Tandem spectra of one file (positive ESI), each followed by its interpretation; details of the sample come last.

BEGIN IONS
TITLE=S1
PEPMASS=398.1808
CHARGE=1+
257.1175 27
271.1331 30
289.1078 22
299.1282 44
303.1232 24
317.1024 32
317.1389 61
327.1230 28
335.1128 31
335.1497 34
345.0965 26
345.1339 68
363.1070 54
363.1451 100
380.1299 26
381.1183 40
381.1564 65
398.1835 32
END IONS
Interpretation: C19H28NO8+; most likely C19H24O8 as [M+NH4]+. No structure assigned. Retention time: 4.2 min.
Peak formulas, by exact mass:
- 398.1835 C19H28NO8+ precursor
- 363.1451 C19H23O7+ (H2O + NH3 lost)
- 345.1339 C19H21O6+ (2 H2O + NH3 lost)
- 335.1497 C18H23O6+ (CH5NO2 lost)
- 335.1128 C17H19O7+ (C2H9NO lost)
- 327.1230 C19H19O5+ (H9NO3 lost)
- 317.1389 C18H21O5+ (CH7NO3 lost)
- 317.1024 C17H17O6+ (C2H11NO2 lost)
- 303.1232 C17H19O5+ (C2H9NO3 lost)
- 299.1282 C18H19O4+ (CH9NO4 lost)
- 289.1078 C16H17O5+
- 271.1331 C17H19O3+
- 257.1175 C16H17O3+

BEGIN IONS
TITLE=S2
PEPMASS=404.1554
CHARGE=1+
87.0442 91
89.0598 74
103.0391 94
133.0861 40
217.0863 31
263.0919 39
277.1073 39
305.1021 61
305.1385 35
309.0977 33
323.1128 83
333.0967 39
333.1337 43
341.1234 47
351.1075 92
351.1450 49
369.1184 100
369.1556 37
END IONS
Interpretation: C17H26NO10+; most likely C17H22O10 as [M+NH4]+. No structure assigned. Retention time: 3.7 min.
Peak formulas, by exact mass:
- 369.1184 C17H21O9+ (H2O + NH3 lost)
- 351.1075 C17H19O8+ (2 H2O + NH3 lost)
- 341.1234 C16H21O8+ (CH5NO2 lost)
- 333.0967 C17H17O7+ (H9NO3 lost)
- 323.1128 C16H19O7+ (CH7NO3 lost)
- 309.0977 C15H17O7+ (C2H9NO3 lost)
- 305.1021 C16H17O6+ (CH9NO4 lost)
- 277.1073 C15H17O5+
- 263.0919 C14H15O5+
- 217.0863 C13H13O3+
- 133.0861 C6H13O3+
- 103.0391 C4H7O3+
- 89.0598 C4H9O2+
- 87.0442 C4H7O2+

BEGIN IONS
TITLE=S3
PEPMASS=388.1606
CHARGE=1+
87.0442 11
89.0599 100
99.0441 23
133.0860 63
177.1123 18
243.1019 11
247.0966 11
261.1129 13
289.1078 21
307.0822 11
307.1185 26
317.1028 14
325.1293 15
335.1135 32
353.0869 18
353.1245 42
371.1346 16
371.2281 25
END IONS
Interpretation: C17H26NO9+; most likely C17H22O9 as [M+NH4]+. No structure assigned. Retention time: 3.3 min.
Peak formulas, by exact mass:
- 371.1346 C17H23O9+ (NH3 lost)
- 353.1245 C17H21O8+ (H2O + NH3 lost)
- 335.1135 C17H19O7+ (2 H2O + NH3 lost)
- 325.1293 C16H21O7+ (CH5NO2 lost)
- 317.1028 C17H17O6+ (H9NO3 lost)
- 307.1185 C16H19O6+ (CH7NO3 lost)
- 307.0822 C15H15O7+ (C2H11NO2 lost)
- 289.1078 C16H17O5+ (CH9NO4 lost)
- 261.1129 C15H17O4+
- 247.0966 C14H15O4+
- 243.1019 C15H15O3+
- 177.1123 C8H17O4+
- 133.0860 C6H13O3+
- 99.0441 C5H7O2+
- 89.0599 C4H9O2+
- 87.0442 C4H7O2+

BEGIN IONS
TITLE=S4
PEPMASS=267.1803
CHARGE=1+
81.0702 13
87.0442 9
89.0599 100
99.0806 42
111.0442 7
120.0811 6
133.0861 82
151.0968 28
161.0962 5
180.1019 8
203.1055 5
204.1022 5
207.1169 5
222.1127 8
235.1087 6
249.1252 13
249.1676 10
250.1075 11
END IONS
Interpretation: C12H27O6+; most likely C12H26O6 as [M+H]+. No structure assigned. Retention time: 3.6 min.
Peak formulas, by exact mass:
- 151.0968 C6H15O4+
- 133.0861 C6H13O3+
- 111.0442 C6H7O2+
- 99.0806 C6H11O+
- 89.0599 C4H9O2+
- 87.0442 C4H7O2+
- 81.0702 C6H9+

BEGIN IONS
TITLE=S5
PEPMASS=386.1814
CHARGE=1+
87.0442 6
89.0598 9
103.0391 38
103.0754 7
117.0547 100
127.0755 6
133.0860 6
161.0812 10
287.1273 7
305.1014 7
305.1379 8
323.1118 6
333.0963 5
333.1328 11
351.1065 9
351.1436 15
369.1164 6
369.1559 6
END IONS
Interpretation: C18H28NO8+; most likely C18H24O8 as [M+NH4]+. No structure assigned. Retention time: 4.2 min.
Peak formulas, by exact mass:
- 369.1559 C18H25O8+ (NH3 lost)
- 351.1436 C18H23O7+ (H2O + NH3 lost)
- 333.1328 C18H21O6+ (2 H2O + NH3 lost)
- 323.1118 C16H19O7+ (C2H9NO lost)
- 305.1379 C17H21O5+ (CH7NO3 lost)
- 305.1014 C16H17O6+ (C2H11NO2 lost)
- 287.1273 C17H19O4+ (CH9NO4 lost)
- 161.0812 C7H13O4+
- 133.0860 C6H13O3+
- 127.0755 C7H11O2+
- 117.0547 C5H9O3+
- 103.0754 C5H11O2+
- 103.0391 C4H7O3+
- 89.0598 C4H9O2+
- 87.0442 C4H7O2+

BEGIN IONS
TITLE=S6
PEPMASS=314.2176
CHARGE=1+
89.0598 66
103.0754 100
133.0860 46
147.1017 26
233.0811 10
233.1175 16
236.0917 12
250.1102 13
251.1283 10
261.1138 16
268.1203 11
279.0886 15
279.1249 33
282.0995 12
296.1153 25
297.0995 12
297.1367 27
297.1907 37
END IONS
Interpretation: C13H32NO7+; most likely C13H28O7 as [M+NH4]+. No structure assigned. Retention time: 3.8 min.
Peak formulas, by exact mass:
- 297.1907 C13H29O7+ (NH3 lost)
- 147.1017 C7H15O3+
- 133.0860 C6H13O3+
- 103.0754 C5H11O2+
- 89.0598 C4H9O2+
Structure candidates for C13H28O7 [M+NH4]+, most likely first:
- 46% hexaethylene glycol monomethyl ether, COCCOCCOCCOCCOCCOCCO
- 54% something else

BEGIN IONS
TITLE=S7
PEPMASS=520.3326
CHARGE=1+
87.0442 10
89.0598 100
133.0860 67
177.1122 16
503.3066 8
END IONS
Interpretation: C22H46O12, seen as [M+NH4]+. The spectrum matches undecaethylene glycol, OCCOCCOCCOCCOCCOCCOCCOCCOCCOCCOCCO (MSI level 2). (Organic oxygen compounds / Organooxygen compounds). Retention time: 4.2 min.
Peak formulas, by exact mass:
- 503.3066 C22H47O12+ (NH3 lost)
- 177.1122 C8H17O4+
- 133.0860 C6H13O3+
- 89.0598 C4H9O2+
- 87.0442 C4H7O2+

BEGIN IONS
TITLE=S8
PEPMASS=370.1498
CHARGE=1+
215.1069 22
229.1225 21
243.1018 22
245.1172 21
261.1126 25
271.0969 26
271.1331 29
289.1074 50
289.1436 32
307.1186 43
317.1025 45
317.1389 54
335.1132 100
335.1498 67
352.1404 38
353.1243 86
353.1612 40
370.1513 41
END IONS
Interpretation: Composition C17H24NO8+; not identified further. Retention time: 3.9 min.
Peak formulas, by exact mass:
- 370.1513 C17H24NO8+ precursor
- 353.1243 C17H21O8+ (NH3 lost)
- 352.1404 C17H22NO7+ (H2O lost)
- 335.1132 C17H19O7+ (H2O + NH3 lost)
- 317.1025 C17H17O6+ (2 H2O + NH3 lost)
- 307.1186 C16H19O6+ (CH5NO2 lost)
- 289.1074 C16H17O5+ (CH7NO3 lost)
- 271.0969 C16H15O4+ (CH9NO4 lost)
- 261.1126 C15H17O4+
- 245.1172 C15H17O3+
- 243.1018 C15H15O3+
- 229.1225 C15H17O2+
- 215.1069 C14H15O2+

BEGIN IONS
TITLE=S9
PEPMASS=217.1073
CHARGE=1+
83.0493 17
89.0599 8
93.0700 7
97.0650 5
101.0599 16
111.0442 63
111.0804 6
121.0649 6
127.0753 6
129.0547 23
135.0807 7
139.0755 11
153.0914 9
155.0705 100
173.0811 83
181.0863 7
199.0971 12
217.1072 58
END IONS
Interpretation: Composition C10H17O5+; not identified further. Retention time: 3.6 min.
Peak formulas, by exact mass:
- 217.1072 C10H17O5+ precursor
- 199.0971 C10H15O4+ (H2O lost)
- 181.0863 C10H13O3+ (2 H2O lost)
- 173.0811 C8H13O4+ (C2H4O lost)
- 155.0705 C8H11O3+ (C2H6O2 lost)
- 153.0914 C9H13O2+ (CH2O2 + H2O lost)
- 139.0755 C8H11O2+ (C2H6O3 lost)
- 135.0807 C9H11O+ (CH6O4 lost)
- 129.0547 C6H9O3+ (C4H8O2 lost)
- 127.0753 C7H11O2+ (C3H6O3 lost)
- 121.0649 C8H9O+ (C2H8O4 lost)
- 111.0804 C7H11O+
- 111.0442 C6H7O2+
- 101.0599 C5H9O2+
- 97.0650 C6H9O+
- 93.0700 C7H9+
- 89.0599 C4H9O2+
- 83.0493 C5H7O+

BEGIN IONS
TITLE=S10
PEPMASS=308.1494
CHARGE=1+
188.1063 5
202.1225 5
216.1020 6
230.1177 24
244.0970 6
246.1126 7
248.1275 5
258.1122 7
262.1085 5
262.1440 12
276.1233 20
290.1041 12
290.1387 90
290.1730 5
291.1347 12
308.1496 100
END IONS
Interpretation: C16H22NO5+; most likely C16H21NO5 as [M+H]+. No structure assigned. Retention time: 4.3 min.
Peak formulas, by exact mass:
- 308.1496 C16H22NO5+ precursor
- 290.1387 C16H20NO4+ (H2O lost)
- 276.1233 C15H18NO4+ (CH4O lost)
- 262.1440 C15H20NO3+ (CH2O2 lost)
- 262.1085 C14H16NO4+ (C2H6O lost)
- 258.1122 C15H16NO3+ (CH6O2 lost)
- 248.1275 C14H18NO3+ (C2H4O2 lost)
- 246.1126 C14H16NO3+ (C2H6O2 lost)
- 244.0970 C14H14NO3+ (C2H8O2 lost)
- 230.1177 C14H16NO2+ (C2H6O3 lost)
- 216.1020 C13H14NO2+ (C3H8O3 lost)
- 202.1225 C13H16NO+
- 188.1063 C12H14NO+

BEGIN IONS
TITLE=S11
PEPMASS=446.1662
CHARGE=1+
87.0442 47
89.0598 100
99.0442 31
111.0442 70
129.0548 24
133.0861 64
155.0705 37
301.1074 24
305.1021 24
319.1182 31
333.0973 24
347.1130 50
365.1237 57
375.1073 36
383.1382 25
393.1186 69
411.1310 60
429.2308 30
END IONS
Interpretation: C19H28NO11+; most likely C19H24O11 as [M+NH4]+. No structure assigned. Retention time: 3.3 min.
Peak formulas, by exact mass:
- 393.1186 C19H21O9+ (2 H2O + NH3 lost)
- 375.1073 C19H19O8+ (H9NO3 lost)
- 365.1237 C18H21O8+ (CH7NO3 lost)
- 347.1130 C18H19O7+ (CH9NO4 lost)
- 333.0973 C17H17O7+
- 319.1182 C17H19O6+
- 305.1021 C16H17O6+
- 301.1074 C17H17O5+
- 155.0705 C8H11O3+
- 133.0861 C6H13O3+
- 129.0548 C6H9O3+
- 111.0442 C6H7O2+
- 99.0442 C5H7O2+
- 89.0598 C4H9O2+
- 87.0442 C4H7O2+

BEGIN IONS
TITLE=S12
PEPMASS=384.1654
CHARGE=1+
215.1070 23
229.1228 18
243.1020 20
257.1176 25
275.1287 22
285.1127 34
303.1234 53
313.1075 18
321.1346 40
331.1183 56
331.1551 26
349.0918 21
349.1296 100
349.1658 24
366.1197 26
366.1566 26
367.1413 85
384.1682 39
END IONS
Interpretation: C18H26NO8+; most likely C18H22O8 as [M+NH4]+. No structure assigned. Retention time: 3.9 min.
Peak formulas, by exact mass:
- 384.1682 C18H26NO8+ precursor
- 349.1296 C18H21O7+ (H2O + NH3 lost)
- 331.1183 C18H19O6+ (2 H2O + NH3 lost)
- 321.1346 C17H21O6+ (CH5NO2 lost)
- 313.1075 C18H17O5+ (H9NO3 lost)
- 303.1234 C17H19O5+ (CH7NO3 lost)
- 285.1127 C17H17O4+ (CH9NO4 lost)
- 275.1287 C16H19O4+
- 257.1176 C16H17O3+
- 243.1020 C15H15O3+
- 229.1228 C15H17O2+
- 215.1070 C14H15O2+

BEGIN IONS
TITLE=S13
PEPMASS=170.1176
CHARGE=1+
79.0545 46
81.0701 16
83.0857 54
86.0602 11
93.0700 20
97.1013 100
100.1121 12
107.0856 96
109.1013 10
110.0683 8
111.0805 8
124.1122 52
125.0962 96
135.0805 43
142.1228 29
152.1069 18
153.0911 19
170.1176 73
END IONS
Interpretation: Composition C9H16NO2+; not identified further. Retention time: 4.1 min.
Peak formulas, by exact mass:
- 170.1176 C9H16NO2+ precursor
- 153.0911 C9H13O2+ (NH3 lost)
- 152.1069 C9H14NO+ (H2O lost)
- 142.1228 C8H16NO+ (CO lost)
- 135.0805 C9H11O+ (H2O + NH3 lost)
- 125.0962 C8H13O+ (CH3NO lost)
- 124.1122 C8H14N+ (CH2O2 lost)
- 111.0805 C7H11O+ (C2H5NO lost)
- 109.1013 C8H13+ (CH3NO2 lost)
- 107.0856 C8H11+ (CH5NO2 lost)
- 100.1121 C6H14N+ (C3H2O2 lost)
- 97.1013 C7H13+ (C2H3NO2 lost)
- 93.0700 C7H9+ (C2H7NO2 lost)
- 86.0602 C4H8NO+ (C5H8O lost)
- 83.0857 C6H11+ (C3H5NO2 lost)
- 81.0701 C6H9+ (C3H7NO2 lost)
- 79.0545 C6H7+ (C3H9NO2 lost)
Structure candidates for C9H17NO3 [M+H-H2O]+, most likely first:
- 10% 9-amino-9-oxononanoic acid, NC(=O)CCCCCCCC(=O)O
- 90% something else

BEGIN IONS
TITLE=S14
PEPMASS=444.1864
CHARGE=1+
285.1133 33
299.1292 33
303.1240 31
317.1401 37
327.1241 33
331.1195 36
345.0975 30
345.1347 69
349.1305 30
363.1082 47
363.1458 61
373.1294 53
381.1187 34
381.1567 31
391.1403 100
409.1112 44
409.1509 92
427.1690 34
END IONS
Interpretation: C20H30NO10+; most likely C20H26O10 as [M+NH4]+. No structure assigned. Retention time: 4.1 min.
Peak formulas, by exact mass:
- 409.1509 C20H25O9+ (H2O + NH3 lost)
- 391.1403 C20H23O8+ (2 H2O + NH3 lost)
- 381.1187 C18H21O9+ (C2H9NO lost)
- 373.1294 C20H21O7+ (H9NO3 lost)
- 363.1082 C18H19O8+ (C2H11NO2 lost)
- 345.1347 C19H21O6+ (CH9NO4 lost)
- 345.0975 C18H17O7+ (C2H13NO3 lost)
- 327.1241 C19H19O5+
- 303.1240 C17H19O5+
- 299.1292 C18H19O4+
- 285.1133 C17H17O4+

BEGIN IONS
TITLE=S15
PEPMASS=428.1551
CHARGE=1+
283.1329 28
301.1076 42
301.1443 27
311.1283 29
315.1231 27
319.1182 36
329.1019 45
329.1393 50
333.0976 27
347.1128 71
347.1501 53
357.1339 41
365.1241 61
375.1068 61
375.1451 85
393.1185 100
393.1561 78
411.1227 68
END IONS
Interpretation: C19H26NO10+; most likely C19H22O10 as [M+NH4]+. No structure assigned. Retention time: 3.9 min.
Peak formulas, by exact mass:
- 393.1185 C19H21O9+ (H2O + NH3 lost)
- 375.1068 C19H19O8+ (2 H2O + NH3 lost)
- 365.1241 C18H21O8+ (CH5NO2 lost)
- 347.1128 C18H19O7+ (CH7NO3 lost)
- 333.0976 C17H17O7+ (C2H9NO3 lost)
- 329.1019 C18H17O6+ (CH9NO4 lost)
- 319.1182 C17H19O6+
- 315.1231 C18H19O5+
- 301.1443 C18H21O4+
- 301.1076 C17H17O5+
- 283.1329 C18H19O3+

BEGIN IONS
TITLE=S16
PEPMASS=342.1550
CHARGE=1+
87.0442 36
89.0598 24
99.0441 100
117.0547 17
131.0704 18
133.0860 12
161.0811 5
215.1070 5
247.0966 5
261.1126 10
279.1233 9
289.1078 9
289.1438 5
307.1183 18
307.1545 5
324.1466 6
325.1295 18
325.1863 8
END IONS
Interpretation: Composition C16H24NO7+; not identified further. Retention time: 4.2 min.
Peak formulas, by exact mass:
- 325.1295 C16H21O7+ (NH3 lost)
- 307.1183 C16H19O6+ (H2O + NH3 lost)
- 289.1078 C16H17O5+ (2 H2O + NH3 lost)
- 279.1233 C15H19O5+ (CH5NO2 lost)
- 261.1126 C15H17O4+ (CH7NO3 lost)
- 247.0966 C14H15O4+ (C2H9NO3 lost)
- 215.1070 C14H15O2+
- 161.0811 C7H13O4+
- 133.0860 C6H13O3+
- 131.0704 C6H11O3+
- 117.0547 C5H9O3+
- 99.0441 C5H7O2+
- 89.0598 C4H9O2+
- 87.0442 C4H7O2+

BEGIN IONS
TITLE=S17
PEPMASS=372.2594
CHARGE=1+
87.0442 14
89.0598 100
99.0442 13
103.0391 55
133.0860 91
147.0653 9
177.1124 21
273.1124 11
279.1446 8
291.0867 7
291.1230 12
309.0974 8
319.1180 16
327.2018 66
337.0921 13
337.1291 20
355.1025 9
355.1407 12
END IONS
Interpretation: C16H38NO8+; most likely C16H34O8 as [M+NH4]+. No structure assigned. Class: Organooxygen compounds. Retention time: 3.3 min.
Peak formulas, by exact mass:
- 327.2018 C14H31O8+ (C2H7N lost)
- 177.1124 C8H17O4+
- 147.0653 C6H11O4+
- 133.0860 C6H13O3+
- 103.0391 C4H7O3+
- 99.0442 C5H7O2+
- 89.0598 C4H9O2+
- 87.0442 C4H7O2+
Structure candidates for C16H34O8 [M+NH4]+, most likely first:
- 20% CCOCCOCCOCCOCCOCCOCCOCCO
- 80% something else

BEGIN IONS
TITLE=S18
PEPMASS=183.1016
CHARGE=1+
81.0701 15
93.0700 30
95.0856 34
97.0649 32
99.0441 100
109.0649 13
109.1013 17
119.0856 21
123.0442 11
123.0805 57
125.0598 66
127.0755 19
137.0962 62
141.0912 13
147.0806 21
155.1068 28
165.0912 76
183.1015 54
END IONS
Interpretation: Composition C10H15O3+; not identified further. Retention time: 3.3 min.
Peak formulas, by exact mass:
- 183.1015 C10H15O3+ precursor
- 165.0912 C10H13O2+ (H2O lost)
- 155.1068 C9H15O2+ (CO lost)
- 147.0806 C10H11O+ (2 H2O lost)
- 141.0912 C8H13O2+ (C2H2O lost)
- 137.0962 C9H13O+ (CH2O2 lost)
- 127.0755 C7H11O2+ (C3H4O lost)
- 125.0598 C7H9O2+ (C3H6O lost)
- 123.0805 C8H11O+ (C2H4O2 lost)
- 123.0442 C7H7O2+ (C3H8O lost)
- 119.0856 C9H11+ (CH2O2 + H2O lost)
- 109.1013 C8H13+ (C2H2O3 lost)
- 109.0649 C7H9O+ (C3H6O2 lost)
- 99.0441 C5H7O2+ (C5H8O lost)
- 97.0649 C6H9O+ (C4H6O2 lost)
- 95.0856 C7H11+ (C3H4O3 lost)
- 93.0700 C7H9+ (C3H6O3 lost)
- 81.0701 C6H9+

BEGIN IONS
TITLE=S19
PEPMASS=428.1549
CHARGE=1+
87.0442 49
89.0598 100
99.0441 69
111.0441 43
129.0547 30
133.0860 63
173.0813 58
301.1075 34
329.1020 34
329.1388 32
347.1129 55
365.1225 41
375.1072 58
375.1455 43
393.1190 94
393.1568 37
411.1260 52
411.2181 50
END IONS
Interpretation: C19H26NO10+; most likely C19H22O10 as [M+NH4]+. No structure assigned. Retention time: 3.5 min.
Peak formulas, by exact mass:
- 393.1190 C19H21O9+ (H2O + NH3 lost)
- 375.1072 C19H19O8+ (2 H2O + NH3 lost)
- 365.1225 C18H21O8+ (CH5NO2 lost)
- 347.1129 C18H19O7+ (CH7NO3 lost)
- 329.1020 C18H17O6+ (CH9NO4 lost)
- 301.1075 C17H17O5+
- 173.0813 C8H13O4+
- 133.0860 C6H13O3+
- 129.0547 C6H9O3+
- 111.0441 C6H7O2+
- 99.0441 C5H7O2+
- 89.0598 C4H9O2+
- 87.0442 C4H7O2+

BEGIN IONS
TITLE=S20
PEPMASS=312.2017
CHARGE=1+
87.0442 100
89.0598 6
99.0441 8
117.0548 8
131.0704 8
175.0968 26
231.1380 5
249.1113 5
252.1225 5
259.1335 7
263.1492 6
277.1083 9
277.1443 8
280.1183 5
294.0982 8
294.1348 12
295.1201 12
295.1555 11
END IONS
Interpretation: C13H30NO7+; most likely C13H26O7 as [M+NH4]+. No structure assigned. Retention time: 4.1 min.
Peak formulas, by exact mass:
- 263.1492 C12H23O6+ (CH7NO lost)
- 131.0704 C6H11O3+
- 117.0548 C5H9O3+
- 99.0441 C5H7O2+
- 89.0598 C4H9O2+
- 87.0442 C4H7O2+

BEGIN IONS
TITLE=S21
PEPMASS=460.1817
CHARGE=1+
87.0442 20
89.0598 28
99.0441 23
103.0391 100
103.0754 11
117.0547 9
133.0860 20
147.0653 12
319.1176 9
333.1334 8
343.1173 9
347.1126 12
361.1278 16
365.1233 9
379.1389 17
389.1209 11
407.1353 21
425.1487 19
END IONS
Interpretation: C20H30NO11+; most likely C20H26O11 as [M+NH4]+. No structure assigned. Retention time: 4.0 min.
Peak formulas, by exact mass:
- 407.1353 C20H23O9+ (2 H2O + NH3 lost)
- 379.1389 C19H23O8+ (CH7NO3 lost)
- 365.1233 C18H21O8+ (C2H9NO3 lost)
- 361.1278 C19H21O7+ (CH9NO4 lost)
- 347.1126 C18H19O7+
- 343.1173 C19H19O6+
- 333.1334 C18H21O6+
- 319.1176 C17H19O6+
- 147.0653 C6H11O4+
- 133.0860 C6H13O3+
- 117.0547 C5H9O3+
- 103.0754 C5H11O2+
- 103.0391 C4H7O3+
- 99.0441 C5H7O2+
- 89.0598 C4H9O2+
- 87.0442 C4H7O2+

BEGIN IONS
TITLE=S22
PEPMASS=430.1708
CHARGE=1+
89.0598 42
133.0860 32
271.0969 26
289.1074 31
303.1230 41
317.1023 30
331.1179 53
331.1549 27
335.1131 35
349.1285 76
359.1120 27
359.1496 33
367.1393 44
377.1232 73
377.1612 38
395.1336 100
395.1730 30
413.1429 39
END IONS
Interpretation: C19H28NO10+; most likely C19H24O10 as [M+NH4]+. No structure assigned. Retention time: 4.3 min.
Peak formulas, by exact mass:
- 395.1336 C19H23O9+ (H2O + NH3 lost)
- 377.1232 C19H21O8+ (2 H2O + NH3 lost)
- 367.1393 C18H23O8+ (CH5NO2 lost)
- 359.1120 C19H19O7+ (H9NO3 lost)
- 349.1285 C18H21O7+ (CH7NO3 lost)
- 335.1131 C17H19O7+ (C2H9NO3 lost)
- 331.1179 C18H19O6+ (CH9NO4 lost)
- 317.1023 C17H17O6+
- 303.1230 C17H19O5+
- 289.1074 C16H17O5+
- 271.0969 C16H15O4+
- 133.0860 C6H13O3+
- 89.0598 C4H9O2+

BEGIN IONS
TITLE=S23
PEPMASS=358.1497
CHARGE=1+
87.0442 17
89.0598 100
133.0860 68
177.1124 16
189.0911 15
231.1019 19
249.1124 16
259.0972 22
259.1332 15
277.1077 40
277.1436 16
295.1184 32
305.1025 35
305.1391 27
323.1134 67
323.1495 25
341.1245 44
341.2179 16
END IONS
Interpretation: Composition C16H24NO8+; not identified further. Retention time: 3.8 min.
Peak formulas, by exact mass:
- 341.1245 C16H21O8+ (NH3 lost)
- 323.1134 C16H19O7+ (H2O + NH3 lost)
- 305.1025 C16H17O6+ (2 H2O + NH3 lost)
- 295.1184 C15H19O6+ (CH5NO2 lost)
- 277.1077 C15H17O5+ (CH7NO3 lost)
- 259.0972 C15H15O4+ (CH9NO4 lost)
- 249.1124 C14H17O4+
- 231.1019 C14H15O3+
- 189.0911 C12H13O2+
- 177.1124 C8H17O4+
- 133.0860 C6H13O3+
- 89.0598 C4H9O2+
- 87.0442 C4H7O2+

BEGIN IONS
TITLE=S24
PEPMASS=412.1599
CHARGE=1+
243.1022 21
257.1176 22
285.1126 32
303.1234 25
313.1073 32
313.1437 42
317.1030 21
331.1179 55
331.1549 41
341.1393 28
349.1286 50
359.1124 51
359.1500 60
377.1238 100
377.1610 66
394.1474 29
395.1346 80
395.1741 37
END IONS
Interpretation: C19H26NO9+; most likely C19H22O9 as [M+NH4]+. No structure assigned. Retention time: 4.3 min.
Peak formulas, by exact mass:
- 395.1346 C19H23O9+ (NH3 lost)
- 377.1238 C19H21O8+ (H2O + NH3 lost)
- 359.1124 C19H19O7+ (2 H2O + NH3 lost)
- 349.1286 C18H21O7+ (CH5NO2 lost)
- 331.1179 C18H19O6+ (CH7NO3 lost)
- 317.1030 C17H17O6+ (C2H9NO3 lost)
- 313.1073 C18H17O5+ (CH9NO4 lost)
- 303.1234 C17H19O5+
- 285.1126 C17H17O4+
- 257.1176 C16H17O3+
- 243.1022 C15H15O3+

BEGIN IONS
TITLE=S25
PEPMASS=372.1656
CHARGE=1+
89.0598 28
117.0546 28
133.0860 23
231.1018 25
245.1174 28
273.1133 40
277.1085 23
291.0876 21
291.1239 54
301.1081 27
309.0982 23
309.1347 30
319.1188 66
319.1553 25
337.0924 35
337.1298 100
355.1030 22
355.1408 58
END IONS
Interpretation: C17H26NO8+; most likely C17H22O8 as [M+NH4]+. No structure assigned. Retention time: 3.8 min.
Peak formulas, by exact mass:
- 337.1298 C17H21O7+ (H2O + NH3 lost)
- 319.1188 C17H19O6+ (2 H2O + NH3 lost)
- 309.1347 C16H21O6+ (CH5NO2 lost)
- 309.0982 C15H17O7+ (C2H9NO lost)
- 301.1081 C17H17O5+ (H9NO3 lost)
- 291.1239 C16H19O5+ (CH7NO3 lost)
- 291.0876 C15H15O6+ (C2H11NO2 lost)
- 273.1133 C16H17O4+ (CH9NO4 lost)
- 245.1174 C15H17O3+
- 231.1018 C14H15O3+
- 133.0860 C6H13O3+
- 117.0546 C5H9O3+
- 89.0598 C4H9O2+

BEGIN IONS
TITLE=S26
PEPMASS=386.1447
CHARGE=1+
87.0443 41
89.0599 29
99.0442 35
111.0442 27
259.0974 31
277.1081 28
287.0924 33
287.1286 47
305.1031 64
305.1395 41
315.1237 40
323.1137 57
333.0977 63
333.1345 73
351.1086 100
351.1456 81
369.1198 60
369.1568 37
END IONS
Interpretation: C17H24NO9+; most likely C17H20O9 as [M+NH4]+. No structure assigned. Retention time: 3.6 min.
Peak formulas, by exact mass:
- 369.1198 C17H21O9+ (NH3 lost)
- 351.1086 C17H19O8+ (H2O + NH3 lost)
- 333.0977 C17H17O7+ (2 H2O + NH3 lost)
- 323.1137 C16H19O7+ (CH5NO2 lost)
- 305.1031 C16H17O6+ (CH7NO3 lost)
- 287.0924 C16H15O5+ (CH9NO4 lost)
- 277.1081 C15H17O5+
- 259.0974 C15H15O4+
- 111.0442 C6H7O2+
- 99.0442 C5H7O2+
- 89.0599 C4H9O2+
- 87.0443 C4H7O2+

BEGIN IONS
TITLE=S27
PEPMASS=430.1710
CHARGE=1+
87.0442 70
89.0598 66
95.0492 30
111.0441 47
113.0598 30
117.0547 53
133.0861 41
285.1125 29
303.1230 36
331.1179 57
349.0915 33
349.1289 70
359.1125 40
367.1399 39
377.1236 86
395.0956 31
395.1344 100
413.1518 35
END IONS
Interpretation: C19H28NO10+; most likely C19H24O10 as [M+NH4]+. No structure assigned. Retention time: 3.6 min.
Peak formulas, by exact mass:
- 395.1344 C19H23O9+ (H2O + NH3 lost)
- 377.1236 C19H21O8+ (2 H2O + NH3 lost)
- 367.1399 C18H23O8+ (CH5NO2 lost)
- 359.1125 C19H19O7+ (H9NO3 lost)
- 349.1289 C18H21O7+ (CH7NO3 lost)
- 349.0915 C17H17O8+ (C2H11NO2 lost)
- 331.1179 C18H19O6+ (CH9NO4 lost)
- 303.1230 C17H19O5+
- 285.1125 C17H17O4+
- 133.0861 C6H13O3+
- 117.0547 C5H9O3+
- 113.0598 C6H9O2+
- 111.0441 C6H7O2+
- 95.0492 C6H7O+
- 89.0598 C4H9O2+
- 87.0442 C4H7O2+

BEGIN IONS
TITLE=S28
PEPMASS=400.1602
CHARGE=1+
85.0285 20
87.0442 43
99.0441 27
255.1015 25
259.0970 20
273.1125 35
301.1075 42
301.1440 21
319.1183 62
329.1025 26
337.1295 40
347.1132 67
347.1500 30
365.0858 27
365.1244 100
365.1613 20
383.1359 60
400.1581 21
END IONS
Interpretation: C18H26NO9+; most likely C18H22O9 as [M+NH4]+. No structure assigned. Retention time: 3.3 min.
Peak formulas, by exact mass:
- 400.1581 C18H26NO9+ precursor
- 365.1244 C18H21O8+ (H2O + NH3 lost)
- 347.1132 C18H19O7+ (2 H2O + NH3 lost)
- 337.1295 C17H21O7+ (CH5NO2 lost)
- 329.1025 C18H17O6+ (H9NO3 lost)
- 319.1183 C17H19O6+ (CH7NO3 lost)
- 301.1075 C17H17O5+ (CH9NO4 lost)
- 273.1125 C16H17O4+
- 259.0970 C15H15O4+
- 255.1015 C16H15O3+
- 99.0441 C5H7O2+
- 87.0442 C4H7O2+
- 85.0285 C4H5O2+

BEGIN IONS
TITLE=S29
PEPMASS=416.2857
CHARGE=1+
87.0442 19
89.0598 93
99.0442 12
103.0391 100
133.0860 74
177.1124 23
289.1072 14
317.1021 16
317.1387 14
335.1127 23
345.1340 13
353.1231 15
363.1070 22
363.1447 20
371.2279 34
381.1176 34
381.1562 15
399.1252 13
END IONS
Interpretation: C18H42NO9+; most likely C18H38O9 as [M+NH4]+. No structure assigned. Class: Organooxygen compounds. Retention time: 3.7 min.
Peak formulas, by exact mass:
- 371.2279 C16H35O9+ (C2H7N lost)
- 177.1124 C8H17O4+
- 133.0860 C6H13O3+
- 103.0391 C4H7O3+
- 99.0442 C5H7O2+
- 89.0598 C4H9O2+
- 87.0442 C4H7O2+

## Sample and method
Source given for the study: environmental samples
Mass spectrometer: Q Exactive
Study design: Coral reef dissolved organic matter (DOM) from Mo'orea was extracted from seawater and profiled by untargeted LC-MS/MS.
Method: Q Exactive LC-MS/MS, PPL extract
Material: seawater DOM (PPL extract)
Setting: coral reef, Mo'orea
Study: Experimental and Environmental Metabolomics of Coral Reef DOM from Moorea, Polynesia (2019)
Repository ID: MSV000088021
